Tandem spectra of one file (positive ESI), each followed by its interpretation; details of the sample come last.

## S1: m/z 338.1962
{m/z: 320.186 ab: 6 ann: C18H26NO4+; m/z: 320.132 ab: 12; m/z: 320.093 ab: 7; m/z: 303.159 ab: 69 ann: C18H23O4+; m/z: 278.084 ab: 6; m/z: 275.165 ab: 10 ann: C17H23O3+; m/z: 270.149 ab: 25 ann: C17H20NO2+; m/z: 258.148 ab: 7 ann: C16H20NO2+; m/z: 257.154 ab: 100 ann: C17H21O2+; m/z: 151.087 ab: 10; m/z: 151.076 ab: 13 ann: C9H11O2+; m/z: 149.133 ab: 5 ann: C11H17+; m/z: 145.101 ab: 35 ann: C11H13+; m/z: 142.939 ab: 21; m/z: 133.101 ab: 5 ann: C10H13+; m/z: 126.092 ab: 9; m/z: 119.086 ab: 6 ann: C9H11+; m/z: 105.070 ab: 5 ann: C8H9+; m/z: 97.065 ab: 5 ann: C6H9O+; m/z: 95.086 ab: 5 ann: C7H11+; m/z: 83.086 ab: 8 ann: C6H11+; m/z: 81.070 ab: 6 ann: C6H9+}
-> Ion formula C18H28NO5+; adduct and structure open. It comes off at 15.3 min.

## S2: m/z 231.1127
{m/z: 231.113 ab: 100 ann: C13H15N2O2+ (precursor); m/z: 214.095 ab: 4; m/z: 213.164 ab: 2; m/z: 213.127 ab: 5; m/z: 213.102 ab: 32 ann: C13H13N2O+; m/z: 203.143 ab: 3; m/z: 189.128 ab: 3; m/z: 189.091 ab: 2 ann: C12H13O2+; m/z: 185.133 ab: 7; m/z: 185.108 ab: 2 ann: C12H13N2+; m/z: 185.097 ab: 3; m/z: 175.112 ab: 3 ann: C12H15O+; m/z: 173.133 ab: 2; m/z: 173.096 ab: 2 ann: C12H13O+; m/z: 171.117 ab: 5; m/z: 171.081 ab: 2 ann: C12H11O+; m/z: 161.096 ab: 3 ann: C11H13O+; m/z: 159.117 ab: 3 ann: C12H15+; m/z: 157.101 ab: 4 ann: C12H13+; m/z: 145.101 ab: 3 ann: C11H13+; m/z: 143.086 ab: 2 ann: C11H11+; m/z: 133.101 ab: 2 ann: C10H13+}
-> Likely formula C13H14N2O2 ([M+H]+, ion C13H15N2O2+). It comes off at 15.9 min.

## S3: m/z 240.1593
{m/z: 240.159 ab: 66 ann: C13H22NO3+ (precursor); m/z: 222.149 ab: 36 ann: C13H20NO2+; m/z: 222.136 ab: 9; m/z: 222.092 ab: 9; m/z: 212.009 ab: 8; m/z: 208.096 ab: 9; m/z: 205.123 ab: 100 ann: C13H17O2+; m/z: 197.107 ab: 27; m/z: 196.104 ab: 10; m/z: 195.100 ab: 15; m/z: 194.154 ab: 7 ann: C12H20NO+; m/z: 194.118 ab: 8 ann: C11H16NO2+; m/z: 194.097 ab: 9; m/z: 183.118 ab: 8; m/z: 180.138 ab: 7 ann: C11H18NO+; m/z: 180.102 ab: 9 ann: C10H14NO2+; m/z: 163.076 ab: 37 ann: C10H11O2+; m/z: 159.117 ab: 30 ann: C12H15+; m/z: 158.154 ab: 10 ann: C9H20NO+; m/z: 147.044 ab: 8; m/z: 134.096 ab: 10 ann: C9H12N+; m/z: 120.045 ab: 18 ann: C7H6NO+}
-> Ion formula C13H22NO3+; adduct and structure open. It comes off at 15.7 min.

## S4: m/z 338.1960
{m/z: 303.159 ab: 59 ann: C18H23O4+; m/z: 275.164 ab: 10 ann: C17H23O3+; m/z: 270.149 ab: 5 ann: C17H20NO2+; m/z: 257.154 ab: 100 ann: C17H21O2+}
-> Likely formula C18H24O5 ([M+NH4]+, ion C18H28NO5+). It comes off at 15.8 min.
Ranked candidates for C18H24O5 [M+NH4]+: Zearalanone, CC1CCCC(=O)CCCCCc2cc(O)cc(O)c2C(=O)O1 (16%); not listed (84%)

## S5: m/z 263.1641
{m/z: 263.164 ab: 100 ann: C16H23O3+ (precursor); m/z: 245.154 ab: 54 ann: C16H21O2+; m/z: 245.117 ab: 18; m/z: 227.143 ab: 9 ann: C16H19O+; m/z: 221.154 ab: 9; m/z: 217.159 ab: 34 ann: C15H21O+; m/z: 217.123 ab: 13 ann: C14H17O2+; m/z: 205.122 ab: 8 ann: C13H17O2+; m/z: 203.143 ab: 24 ann: C14H19O+; m/z: 203.107 ab: 11 ann: C13H15O2+; m/z: 199.148 ab: 11 ann: C15H19+; m/z: 199.112 ab: 8; m/z: 189.128 ab: 9 ann: C13H17O+; m/z: 185.133 ab: 10 ann: C14H17+; m/z: 175.148 ab: 9 ann: C13H19+; m/z: 175.112 ab: 9 ann: C12H15O+; m/z: 161.096 ab: 9 ann: C11H13O+; m/z: 159.117 ab: 8 ann: C12H15+; m/z: 157.101 ab: 8 ann: C12H13+; m/z: 147.081 ab: 10 ann: C10H11O+; m/z: 137.096 ab: 7 ann: C9H13O+; m/z: 119.086 ab: 8 ann: C9H11+}
-> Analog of parthenolide (C=C1C(=O)OC2C1CCC(C)=CCCC1(C)OC21); mass difference +14.0157, +CH2. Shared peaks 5, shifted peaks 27. Formula C16H22O3, [M+H]+. The formula is firmer than the structure. It comes off at 15.2 min.

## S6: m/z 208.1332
{m/z: 208.133 ab: 87 ann: C12H18NO2+ (precursor); m/z: 135.044 ab: 100 ann: C8H7O2+; m/z: 100.076 ab: 8 ann: C5H10NO+; m/z: 74.097 ab: 22 ann: C4H12N+}
-> Ion formula C12H18NO2+; adduct and structure open. It comes off at 15.2 min.

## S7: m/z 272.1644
{m/z: 272.165 ab: 42 ann: C17H22NO2+ (precursor); m/z: 230.118 ab: 28 ann: C14H16NO2+; m/z: 202.086 ab: 6 ann: C12H12NO2+; m/z: 147.117 ab: 100 ann: C11H15+; m/z: 138.055 ab: 11 ann: C7H8NO2+; m/z: 126.055 ab: 5 ann: C6H8NO2+; m/z: 119.086 ab: 4 ann: C9H11+; m/z: 105.070 ab: 25 ann: C8H9+}
-> Ion formula C17H22NO2+; adduct and structure open. It comes off at 15.6 min.

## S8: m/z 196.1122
{m/z: 196.113 ab: 85 ann: C14H14N+ (precursor); m/z: 179.086 ab: 6 ann: C14H11+; m/z: 169.101 ab: 100 ann: C13H13+; m/z: 141.070 ab: 14 ann: C11H9+; m/z: 91.054 ab: 5 ann: C7H7+}
-> Ion formula C14H14N+; adduct and structure open. It comes off at 16.0 min.

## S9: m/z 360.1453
{m/z: 235.098 ab: 40 ann: C14H11N4+; m/z: 207.092 ab: 100 ann: C14H11N2+; m/z: 206.084 ab: 6; m/z: 190.065 ab: 7 ann: C14H8N+; m/z: 180.081 ab: 11 ann: C13H10N+}
-> Likely formula C20H17N5O2 ([M+H]+, ion C20H18N5O2+). It comes off at 15.4 min.

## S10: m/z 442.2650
{m/z: 299.102 ab: 5; m/z: 175.097 ab: 7 ann: C8H15O4+; m/z: 133.086 ab: 9 ann: C6H13O3+; m/z: 131.070 ab: 36 ann: C6H11O3+; m/z: 117.091 ab: 5 ann: C6H13O2+; m/z: 117.055 ab: 100 ann: C5H9O3+; m/z: 103.075 ab: 10 ann: C5H11O2+; m/z: 103.039 ab: 19 ann: C4H7O3+; m/z: 89.060 ab: 19 ann: C4H9O2+; m/z: 87.044 ab: 16 ann: C4H7O2+; m/z: 59.049 ab: 66 ann: C3H7O+; m/z: 57.034 ab: 6 ann: C3H5O+}
-> Likely formula C19H36O10 ([M+NH4]+, ion C19H40NO10+). It comes off at 15.6 min.

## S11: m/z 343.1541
{m/z: 343.153 ab: 100 ann: C20H23O5+ (precursor); m/z: 325.215 ab: 2; m/z: 325.179 ab: 3; m/z: 325.143 ab: 13 ann: C20H21O4+; m/z: 307.133 ab: 10 ann: C20H19O3+; m/z: 299.128 ab: 10 ann: C18H19O4+; m/z: 297.147 ab: 3; m/z: 283.133 ab: 4 ann: C18H19O3+; m/z: 281.117 ab: 19 ann: C18H17O3+; m/z: 279.138 ab: 5 ann: C19H19O2+; m/z: 265.123 ab: 3 ann: C18H17O2+; m/z: 253.123 ab: 2 ann: C17H17O2+; m/z: 237.128 ab: 4 ann: C17H17O+; m/z: 161.060 ab: 8 ann: C10H9O2+; m/z: 147.044 ab: 59 ann: C9H7O2+; m/z: 137.060 ab: 3 ann: C8H9O2+; m/z: 121.029 ab: 2 ann: C7H5O2+; m/z: 95.086 ab: 3 ann: C7H11+}
-> Ion formula C20H23O5+; adduct and structure open. It comes off at 15.8 min.

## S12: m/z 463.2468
{m/z: 291.149 ab: 9 ann: C19H19N2O+; m/z: 267.124 ab: 5 ann: C15H15N4O+; m/z: 235.098 ab: 97 ann: C14H11N4+; m/z: 224.118 ab: 6 ann: C14H14N3+; m/z: 212.128 ab: 17 ann: C11H18NO3+; m/z: 207.092 ab: 99 ann: C14H11N2+; m/z: 184.133 ab: 64 ann: C10H18NO2+; m/z: 166.123 ab: 45 ann: C10H16NO+; m/z: 100.076 ab: 100 ann: C5H10NO+; m/z: 82.065 ab: 46 ann: C5H8N+}
-> Likely formula C25H30N6O3 ([M+H]+, ion C25H31N6O3+). It comes off at 15.5 min.

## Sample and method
Instrument: Q Exactive HF
Extract: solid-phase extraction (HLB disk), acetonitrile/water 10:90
Method: LC-HRMS Q Exactive HF, positive mode
Material: river surface water
Setting: river, Luxembourg monitoring
Title: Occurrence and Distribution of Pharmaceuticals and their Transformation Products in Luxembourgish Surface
